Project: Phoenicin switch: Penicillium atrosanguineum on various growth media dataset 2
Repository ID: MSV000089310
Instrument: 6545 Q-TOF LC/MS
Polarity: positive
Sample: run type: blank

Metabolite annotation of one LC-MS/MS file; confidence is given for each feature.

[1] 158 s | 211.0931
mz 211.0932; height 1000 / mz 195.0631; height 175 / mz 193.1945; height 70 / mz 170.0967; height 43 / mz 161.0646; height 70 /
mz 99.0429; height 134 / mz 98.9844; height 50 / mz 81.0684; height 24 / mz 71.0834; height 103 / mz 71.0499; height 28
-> Not annotated.

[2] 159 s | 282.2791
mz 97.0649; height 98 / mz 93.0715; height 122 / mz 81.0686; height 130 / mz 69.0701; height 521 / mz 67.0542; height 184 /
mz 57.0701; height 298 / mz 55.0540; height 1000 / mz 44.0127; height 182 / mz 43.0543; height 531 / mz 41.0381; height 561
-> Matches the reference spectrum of FA 18:1 amide: C18H35NO, ion [M+H]+. The chain is known only by its carbons and double bonds. Class: fatty acid amide.
Annotated peaks: 93.0715 C7H9+ (loss of C11H27NO) | 81.0686 C6H9+ | 69.0701 C5H9+ | 67.0542 C5H7+ | 57.0701 C4H9+ | 55.0540 C4H7+ | 44.0127 CH2NO+ | 43.0543 C3H7+ | 41.0381 C3H5+

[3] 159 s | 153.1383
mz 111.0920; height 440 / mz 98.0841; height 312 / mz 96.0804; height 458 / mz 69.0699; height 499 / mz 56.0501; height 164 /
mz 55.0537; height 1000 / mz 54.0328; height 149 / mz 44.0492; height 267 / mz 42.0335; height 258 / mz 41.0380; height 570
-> Tentative: 1,8-Diazabicyclo[5.4.0]undec-7-ene (C9H16N2, [M+H]+), C1CCCCC2=NCCCN12, or a close isomer. Compound class: Organoheterocyclic compounds > Azepanes.
Annotated peaks: 111.0920 C6H11N2+ (loss of C3H6) | 96.0804 C6H10N+ (loss of C3H7N) | 69.0699 C5H9+ (loss of C4H8N2) | 56.0501 C3H6N+ (loss of C6H11N) | 55.0537 C4H7+ (loss of C5H10N2) | 54.0328 C3H4N+ (loss of C6H13N) | 44.0492 C2H6N+ (loss of C7H11N) | 42.0335 C2H4N+ (loss of C7H13N) | 41.0380 C3H5+ (loss of C6H12N2)
